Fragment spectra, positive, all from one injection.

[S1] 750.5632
109.101(0.04)(C8H13+) 111.117(0.03)(C8H15+) 123.117(0.02)(C9H15+) 137.132(0.02)(C10H17+) 151.148(0.01)(C11H19+) 156.042(0.03)(C3H11NO4P+) 249.258(0.02) 267.268(0.01) 285.278(0.02) 329.269(0.02) 341.305(0.10) 342.308(0.01) 369.299(0.01) 595.529(1.00)(C37H71O5+) 596.533(0.25)
What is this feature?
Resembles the [M+H]+ spectrum of PC 30:0 (m/z 706.5381); the precursor differs by +C2H4O. That gives C40H80NO9P ([M+H]+). The scaffold is a hypothesis. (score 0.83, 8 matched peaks). tR 515 s.

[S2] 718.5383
109.101(0.10)(C8H13+) 111.080(0.01) 111.117(0.03) 121.101(0.03) 123.042(0.03) 123.080(0.02) 123.117(0.05)(C9H15+) 135.117(0.03) 137.057(0.02) 137.133(0.01) 149.133(0.01) 151.148(0.01) 209.079(0.02) 237.110(0.01) 239.237(0.05)(C16H31O+) 247.241(0.01) 255.120(0.01) 265.253(0.06)(C18H33O+) 282.280(0.01) 563.503(0.10)(C36H67O4+) 564.506(0.02) 577.519(1.00)(C37H69O4+) 578.522(0.30)
Annotation?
phosphatidylethanolamine; PE 34:1; C39H76NO8P; [M+H]+. Only the total of carbons and double bonds is known. tR 506 s.

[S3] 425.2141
121.062(0.16)(C6H10NaO+) 123.042(1.00)(C5H8NaO2+) 125.021(0.08)(C4H6NaO3+) 137.057(0.52)(C6H10NaO2+) 151.073(0.12)(C7H12NaO2+) 165.052(0.09)(C7H10NaO3+) 177.089(0.17)(C9H14NaO2+) 179.068(0.18)(C8H12NaO3+) 179.104(0.15)(C9H16NaO2+) 181.084(0.30)(C8H14NaO3+) 193.083(0.20)(C9H14NaO3+) 195.099(0.32)(C9H16NaO3+) 197.078(0.10)(C8H14NaO4+) 209.078(0.17)(C9H14NaO4+) 221.115(0.09)(C11H18NaO3+) 223.094(0.22)(C10H16NaO4+) 235.131(0.12)(C12H20NaO3+) 237.110(0.48)(C11H18NaO4+) 251.125(0.13)(C12H20NaO4+) 253.104(0.14)(C11H18NaO5+) 253.141(0.08)(C12H22NaO4+) 255.120(0.11)(C11H20NaO5+) 293.136(0.09)(C14H22NaO5+) 295.152(0.34)(C14H24NaO5+) 307.151(0.08)(C15H24NaO5+) 351.177(0.13)(C17H28NaO6+) 365.193(0.10)(C18H30NaO6+) 425.214(0.92)(precursor)
Annotation?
Ion C20H34NaO8+, likely [M+Na]+ of C20H34O8; structure open. (p = 0.91). tR 631 s.

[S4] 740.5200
120.966(0.49) 123.042(0.05)(C5H8NaO2+) 132.987(0.01) 137.057(0.03) 145.998(0.03) 164.008(1.00)(C2H8NNaO4P+) 181.083(0.02) 193.083(0.01) 197.078(0.02) 205.035(0.03) 209.079(0.02) 226.951(0.03) 265.253(0.02) 267.120(0.02) 323.146(0.01) 415.222(0.05)(C19H37NaO6P+) 441.237(0.02) 459.248(0.01) 563.503(0.03) 577.519(0.45) 578.523(0.11) 585.484(0.04) 599.501(0.74)(C37H68NaO4+) 600.505(0.19) 617.510(0.02) 697.478(0.16)(C37H71NaO8P+) 698.479(0.04) 740.521(0.04)(precursor)
Which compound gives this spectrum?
Ion C39H76NNaO8P+, likely [M+Na]+ of C39H76NO8P; structure open. Class: Glycerophospholipids. (p = 0.92). tR 644 s.

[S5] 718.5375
109.101(0.06)(C8H13+) 111.117(0.02) 121.101(0.04) 123.042(0.02) 123.117(0.03) 135.117(0.03) 137.057(0.01) 137.133(0.01) 149.133(0.01) 151.148(0.02) 158.964(0.03) 172.980(0.01) 191.029(0.01) 226.951(0.14) 227.955(0.02) 239.237(0.03) 240.967(0.06) 241.971(0.02) 242.926(0.13) 247.242(0.02) 265.253(0.06)(C18H33O+) 282.279(0.02) 311.009(0.02) 313.274(0.02) 339.289(0.01) 563.502(0.02) 577.519(1.00)(C37H69O4+) 578.523(0.28)
What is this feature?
Fragments are those of a phosphatidylethanolamine. Mass fits PE 34:1, C39H76NO8P, as [M+H]+. Sum composition; the individual chains are not resolved. tR 645 s.

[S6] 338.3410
100.076(0.15) 107.085(0.12) 109.101(0.35)(C8H13+) 111.080(0.11) 111.117(0.30)(C8H15+) 114.091(0.21)(C6H12NO+) 121.101(0.26)(C9H13+) 123.117(0.23)(C9H15+) 125.096(0.13) 125.132(0.09)(C9H17+) 128.107(0.18)(C7H14NO+) 135.117(0.33)(C10H15+) 137.132(0.13)(C10H17+) 139.112(0.13)(C9H15O+) 142.122(0.10)(C8H16NO+) 149.132(0.37)(C11H17+) 151.148(0.08)(C11H19+) 163.148(0.19)(C12H19+) 170.154(0.09)(C10H20NO+) 177.164(0.16)(C13H21+) 191.179(0.09) 209.078(0.23) 223.094(0.08) 298.310(0.07) 303.304(0.59)(C22H39+) 304.308(0.07) 321.315(0.58)(C22H41O+) 338.342(1.00)(precursor)
Identity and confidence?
Level 3: C22H43NO | [M+H]+ | FA 22:1 amide or isomer. The chain is known only by its carbons and double bonds. Compound class: fatty acid amide. tR 510 s.

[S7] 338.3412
100.076(0.12) 107.085(0.13) 109.101(0.30)(C8H13+) 111.080(0.17) 111.117(0.33)(C8H15+) 114.091(0.24)(C6H12NO+) 121.101(0.23)(C9H13+) 123.117(0.21)(C9H15+) 125.096(0.13) 125.132(0.11)(C9H17+) 128.107(0.18)(C7H14NO+) 135.117(0.36)(C10H15+) 137.132(0.11)(C10H17+) 139.112(0.09)(C9H15O+) 142.123(0.06)(C8H16NO+) 149.132(0.30)(C11H17+) 153.127(0.08)(C10H17O+) 156.138(0.08)(C9H18NO+) 163.148(0.22)(C12H19+) 167.143(0.07)(C11H19O+) 177.164(0.09)(C13H21+) 191.179(0.06) 221.227(0.06) 303.304(0.65)(C22H39+) 304.307(0.08) 321.315(0.57)(C22H41O+) 322.319(0.08) 338.342(1.00)(precursor)
Identity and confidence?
[M+H]+ of FA 22:1 amide, C22H43NO; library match, given at the level the spectrum supports. Double-bond position and branching are not determined. Compound class: fatty acid amide. tR 531 s.

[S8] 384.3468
109.101(0.13)(C8H13+) 111.081(0.06)(C7H11O+) 111.117(0.13)(C8H15+) 114.091(0.07)(C6H12NO+) 121.101(0.10)(C9H13+) 123.042(0.17) 123.117(0.09)(C9H15+) 125.021(0.05) 125.096(0.05)(C8H13O+) 125.133(0.05)(C9H17+) 128.107(0.06)(C7H14NO+) 135.117(0.16)(C10H15+) 137.057(0.11) 142.123(0.05)(C8H16NO+) 149.133(0.13)(C11H17+) 163.148(0.08)(C12H19+) 170.154(0.06)(C10H20NO+) 177.164(0.05)(C13H21+) 181.084(0.06) 183.063(0.06) 197.078(0.05) 255.120(0.26) 303.305(0.39)(C22H39+) 304.308(0.05) 321.315(0.47)(C22H41O+) 322.319(0.08) 338.342(1.00)(C22H44NO+) 339.345(0.17)
Best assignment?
Ion C23H46NO3+, likely [M+H]+ of C23H45NO3; structure open. (p = 0.98). tR 509 s.

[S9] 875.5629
123.042(0.01) 123.117(0.01) 137.057(0.01) 158.964(0.03) 181.995(0.02) 203.052(0.02) 226.952(0.14) 265.009(0.03) 283.019(1.00)(C6H13NaO9P+) 284.023(0.04) 324.046(0.03) 362.926(0.03) 593.550(0.14) 594.554(0.05) 615.535(0.03) 794.526(0.02) 808.542(0.01) 875.559(0.01)(precursor)
Which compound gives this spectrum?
Ion C44H85NaO13P+, likely [M+Na]+ of C44H85O13P; structure open. Class: Glycerophospholipids. (p = 0.98). tR 646 s.

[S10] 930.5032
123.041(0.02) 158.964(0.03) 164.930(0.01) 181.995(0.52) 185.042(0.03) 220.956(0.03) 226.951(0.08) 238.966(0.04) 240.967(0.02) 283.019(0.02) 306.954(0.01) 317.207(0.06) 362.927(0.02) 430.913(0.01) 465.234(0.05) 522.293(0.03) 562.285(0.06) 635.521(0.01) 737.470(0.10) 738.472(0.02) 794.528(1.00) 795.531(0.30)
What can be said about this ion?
No confident match or formula. tR 645 s.

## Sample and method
Organism or sample type: Streptomyces sp.
MS platform: Q Exactive
Medium: ISP-2 agar
Method: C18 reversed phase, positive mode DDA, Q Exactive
Time: 14 days
Extract: methanol
Material: culture extract
Project: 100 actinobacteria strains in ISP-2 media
